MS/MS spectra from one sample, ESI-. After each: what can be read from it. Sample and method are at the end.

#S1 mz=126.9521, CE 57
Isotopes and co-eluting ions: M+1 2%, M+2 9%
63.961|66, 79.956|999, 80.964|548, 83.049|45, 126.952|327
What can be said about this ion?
Likely formula CH4O3S2 ([M-H]-, ion CH3O3S2-). Elutes at 0.5 min.
Structure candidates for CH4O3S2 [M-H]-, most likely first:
sulfanylmethanesulfonic acid, O=S(=O)(O)CS: 0.38
sulfosulfanylmethane, CSS(=O)(=O)O: 0.37
none of these: 0.25
Peak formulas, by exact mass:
126.952: CH3O3S2- (precursor)
80.964: HO3S- loss of CH2S

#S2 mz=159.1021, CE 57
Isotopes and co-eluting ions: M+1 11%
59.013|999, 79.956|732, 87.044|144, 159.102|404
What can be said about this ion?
Ion formula C8H15O3-; adduct and structure open. Elutes at 0.5 min.
Structure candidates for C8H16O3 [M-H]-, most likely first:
3-Hydroxyoctanoic acid, CCCCCC(O)CC(=O)O: 0.35
none of these: 0.65
Peak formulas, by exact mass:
159.102: C8H15O3- (precursor)
87.044: C4H7O2- loss of C4H8O
59.013: C2H3O2-

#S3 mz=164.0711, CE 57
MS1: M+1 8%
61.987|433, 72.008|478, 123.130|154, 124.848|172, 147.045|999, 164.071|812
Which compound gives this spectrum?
Ion formula C9H10NO2-; adduct and structure open. Elutes at 0.4 min.
Peak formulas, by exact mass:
164.071: C9H10NO2- (precursor)
147.045: C9H7O2- loss of NH3
72.008: C2H2NO2- loss of C7H8

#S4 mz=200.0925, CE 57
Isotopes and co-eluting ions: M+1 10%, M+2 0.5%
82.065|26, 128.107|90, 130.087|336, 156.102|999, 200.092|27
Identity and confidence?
Likely formula C9H15NO4 ([M-H]-, ion C9H14NO4-). Elutes at 0.5 min.
Structure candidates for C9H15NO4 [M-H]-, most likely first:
4-methyl-2-(2-oxopropanoylamino)pentanoic acid, CC(=O)C(=O)NC(CC(C)C)C(=O)O: 0.10
none of these: 0.90
Peak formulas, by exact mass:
200.092: C9H14NO4- (precursor)
156.102: C8H14NO2- loss of CO2
130.087: C6H12NO2- loss of C3H2O2
128.107: C7H14NO- loss of C2O3

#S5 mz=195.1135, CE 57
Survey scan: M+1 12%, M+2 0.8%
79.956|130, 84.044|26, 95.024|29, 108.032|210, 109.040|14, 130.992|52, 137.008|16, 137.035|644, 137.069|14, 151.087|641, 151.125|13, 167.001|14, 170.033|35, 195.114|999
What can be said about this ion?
Likely formula C10H16N2O2 ([M-H]-, ion C10H15N2O2-). Elutes at 0.4 min.
Structure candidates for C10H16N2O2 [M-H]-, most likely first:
CC(C)Cc1ncc(C(C)O)[nH]c1=O (in silico): 0.13
CCC(C)c1ncc(C(C)O)[nH]c1=O (in silico): 0.05
CC(C)Cc1cnc(C(C)O)c(=O)[nH]1 (in silico): 0.04
none of these: 0.78
Peak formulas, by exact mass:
195.114: C10H15N2O2- (precursor)
151.087: C8H11N2O- loss of C2H4O
137.035: C6H5N2O2- loss of C4H10
95.024: C4H3N2O-

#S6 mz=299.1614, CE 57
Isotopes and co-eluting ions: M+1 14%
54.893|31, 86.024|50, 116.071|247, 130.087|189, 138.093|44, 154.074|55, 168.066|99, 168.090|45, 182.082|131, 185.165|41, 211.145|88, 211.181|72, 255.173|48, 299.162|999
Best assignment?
Likely formula C14H24N2O5 ([M-H]-, ion C14H23N2O5-). Likely class: Carboxylic acids and derivatives. Elutes at 0.5 min.
Peak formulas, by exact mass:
299.162: C14H23N2O5- (precursor)
211.181: C12H23N2O- loss of C2O4
211.145: C11H19N2O2- loss of C3H4O3
185.165: C10H21N2O-
182.082: C9H12NO3-
168.066: C8H10NO3-
138.093: C8H12NO-
130.087: C6H12NO2-
116.071: C5H10NO2-
86.024: C3H4NO2-

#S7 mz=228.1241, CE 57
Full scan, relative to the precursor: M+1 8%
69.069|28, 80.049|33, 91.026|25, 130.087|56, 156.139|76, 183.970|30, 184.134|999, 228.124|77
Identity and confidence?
Likely formula C11H19NO4 ([M-H]-, ion C11H18NO4-). Likely class: Carboxylic acids and derivatives. Elutes at 0.5 min.
Peak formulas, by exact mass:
228.124: C11H18NO4- (precursor)
184.134: C10H18NO2- loss of CO2
156.139: C9H18NO- loss of C2O3
130.087: C6H12NO2- loss of C5H6O2

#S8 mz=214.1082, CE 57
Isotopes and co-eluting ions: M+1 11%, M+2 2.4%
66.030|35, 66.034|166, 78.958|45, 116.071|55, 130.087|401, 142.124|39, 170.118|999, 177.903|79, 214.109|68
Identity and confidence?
Likely formula C10H17NO4 ([M-H]-, ion C10H16NO4-). Elutes at 0.5 min.
Structure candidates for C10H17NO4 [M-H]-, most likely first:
4-methyl-2-(2-oxobutanoylamino)pentanoic acid, CCC(=O)C(=O)NC(CC(C)C)C(=O)O: 0.24
Dihydrokainic acid, CC(C)C1CNC(C(=O)O)C1CC(=O)O: 0.04
4-methyl-2-(4-oxobutanoylamino)pentanoic acid, CC(C)CC(NC(=O)CCC=O)C(=O)O: 0.04
CCC(=O)C(=O)NC(C(=O)O)C(C)CC (in silico): 0.03
none of these: 0.65
Peak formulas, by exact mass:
214.109: C10H16NO4- (precursor)
170.118: C9H16NO2- loss of CO2
130.087: C6H12NO2- loss of C4H4O2
116.071: C5H10NO2- loss of C5H6O2
66.034: C4H4N-

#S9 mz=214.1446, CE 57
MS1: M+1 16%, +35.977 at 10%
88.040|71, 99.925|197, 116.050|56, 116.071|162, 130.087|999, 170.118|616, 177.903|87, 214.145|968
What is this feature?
Likely formula C11H21NO3 ([M-H]-, ion C11H20NO3-). Likely class: Carboxylic acids and derivatives. Elutes at 0.5 min.
Peak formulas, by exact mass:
214.145: C11H20NO3- (precursor)
170.118: C9H16NO2- loss of C2H4O
130.087: C6H12NO2- loss of C5H8O
116.071: C5H10NO2- loss of C6H10O
116.050: C8H6N- loss of C3H14O3
88.040: C3H6NO2-

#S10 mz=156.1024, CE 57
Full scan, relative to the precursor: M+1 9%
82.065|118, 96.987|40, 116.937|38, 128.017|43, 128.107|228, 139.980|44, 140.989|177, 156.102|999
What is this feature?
Ion formula C8H14NO2-; adduct and structure open. Elutes at 0.5 min.
Peak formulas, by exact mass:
156.102: C8H14NO2- (precursor)
128.107: C7H14NO- loss of CO
82.065: C5H8N- loss of C3H6O2

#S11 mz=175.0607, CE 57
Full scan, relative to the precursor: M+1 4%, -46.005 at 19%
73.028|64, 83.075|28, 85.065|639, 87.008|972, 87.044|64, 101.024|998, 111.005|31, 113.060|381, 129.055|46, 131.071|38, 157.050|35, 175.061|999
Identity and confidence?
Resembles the [M-H]- spectrum of 3-Hydroxyglutaric acid (O=C(O)CC(O)CC(=O)O, m/z 147.0299); the precursor differs by +C2H4. Likely C7H12O5, observed as [M-H]-. The formula is firmer than the structure. Elutes at 0.5 min.
Peak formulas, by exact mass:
175.061: C7H11O5- (precursor)
157.050: C7H9O4- loss of H2O
131.071: C6H11O3- loss of CO2
129.055: C6H9O3- loss of CH2O2
113.060: C6H9O2- loss of CH2O3
101.024: C4H5O3- loss of C3H6O2
87.044: C4H7O2- loss of C3H4O3
87.008: C3H3O3- loss of C4H8O2
85.065: C5H9O- loss of C2H2O4
73.028: C3H5O2-

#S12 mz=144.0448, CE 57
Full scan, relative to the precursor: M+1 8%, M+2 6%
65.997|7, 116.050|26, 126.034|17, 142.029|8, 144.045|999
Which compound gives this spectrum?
Likely formula C9H7NO ([M-H]-, ion C9H6NO-). Likely class: Indoles and derivatives. Elutes at 0.4 min.
Peak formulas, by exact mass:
144.045: C9H6NO- (precursor)
116.050: C8H6N- loss of CO
65.997: C3NO- loss of C6H6

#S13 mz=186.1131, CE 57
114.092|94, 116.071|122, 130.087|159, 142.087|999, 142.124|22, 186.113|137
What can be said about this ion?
Likely formula C9H17NO3 ([M-H]-, ion C9H16NO3-). Likely class: Carboxylic acids and derivatives. Elutes at 0.5 min.
Peak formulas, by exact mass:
186.113: C9H16NO3- (precursor)
142.087: C7H12NO2- loss of C2H4O
130.087: C6H12NO2- loss of C3H4O
116.071: C5H10NO2- loss of C4H6O
114.092: C6H12NO- loss of C3H4O2

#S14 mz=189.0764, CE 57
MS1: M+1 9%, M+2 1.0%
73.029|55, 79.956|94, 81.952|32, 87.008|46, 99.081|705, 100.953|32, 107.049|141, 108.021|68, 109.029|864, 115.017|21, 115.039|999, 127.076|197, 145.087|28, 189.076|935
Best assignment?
Ion formula C8H13O5-; adduct and structure open. Elutes at 0.4 min.
Peak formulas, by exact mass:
189.076: C8H13O5- (precursor)
127.076: C7H11O2- loss of CH2O3
115.039: C5H7O3- loss of C3H6O2
109.029: C6H5O2- loss of C2H8O3
107.049: C7H7O- loss of CH6O4
99.081: C6H11O- loss of C2H2O4
87.008: C3H3O3-
73.029: C3H5O2-

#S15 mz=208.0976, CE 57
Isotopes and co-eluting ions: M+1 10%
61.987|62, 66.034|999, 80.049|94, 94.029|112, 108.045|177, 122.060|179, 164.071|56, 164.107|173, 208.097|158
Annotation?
Likely formula C11H15NO3 ([M-H]-, ion C11H14NO3-). Elutes at 0.5 min.
Peak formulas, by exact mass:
208.097: C11H14NO3- (precursor)
164.107: C10H14NO- loss of CO2
164.071: C9H10NO2- loss of C2H4O
122.060: C7H8NO- loss of C4H6O2
108.045: C6H6NO-
94.029: C5H4NO-
80.049: C5H6N-
66.034: C4H4N-

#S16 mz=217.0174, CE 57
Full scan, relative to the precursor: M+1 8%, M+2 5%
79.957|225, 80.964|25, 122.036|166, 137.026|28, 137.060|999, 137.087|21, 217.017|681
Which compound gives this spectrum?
Likely formula C8H10O5S ([M-H]-, ion C8H9O5S-). Likely class: Organic sulfuric acids and derivatives. Elutes at 0.4 min.
Structure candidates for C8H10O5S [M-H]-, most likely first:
2-methoxy-4-methylphenol sulfate, COc1cc(C)ccc1OS(=O)(=O)O: 0.39
none of these: 0.61
Peak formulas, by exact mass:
217.017: C8H9O5S- (precursor)
137.060: C8H9O2- loss of SO3

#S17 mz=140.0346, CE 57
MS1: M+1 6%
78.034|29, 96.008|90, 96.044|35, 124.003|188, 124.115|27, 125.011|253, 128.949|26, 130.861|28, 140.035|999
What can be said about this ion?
Likely formula C6H7NO3 ([M-H]-, ion C6H6NO3-). Elutes at 0.5 min.
Peak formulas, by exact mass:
140.035: C6H6NO3- (precursor)
96.044: C5H6NO- loss of CO2
96.008: C4H2NO2- loss of C2H4O
78.034: C5H4N- loss of CH2O3

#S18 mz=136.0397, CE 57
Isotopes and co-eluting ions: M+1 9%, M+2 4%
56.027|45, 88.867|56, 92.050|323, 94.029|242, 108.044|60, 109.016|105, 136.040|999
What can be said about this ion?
Likely formula C7H7NO2 ([M-H]-, ion C7H6NO2-). Elutes at 0.4 min.
Structure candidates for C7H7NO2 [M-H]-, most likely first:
3-Pyridylacetic acid, O=C(O)Cc1cccnc1: 0.35
2-Pyridylacetic acid, O=C(O)Cc1ccccn1: 0.08
none of these: 0.57
Peak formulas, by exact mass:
136.040: C7H6NO2- (precursor)
108.044: C6H6NO- loss of CO
94.029: C5H4NO- loss of C2H2O
92.050: C6H6N- loss of CO2

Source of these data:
Instrument: Thermo Q Exactive HF hybrid Orbitrap
Preparation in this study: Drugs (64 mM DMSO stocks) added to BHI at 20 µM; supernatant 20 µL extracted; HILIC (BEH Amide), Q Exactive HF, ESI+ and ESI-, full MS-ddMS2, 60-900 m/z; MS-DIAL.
Sample metadata: material: bacterial growth medium; run type: medium control; medium: Brain Heart Infusion; dose: 20 µM; sample source: bacterial growth media
Project: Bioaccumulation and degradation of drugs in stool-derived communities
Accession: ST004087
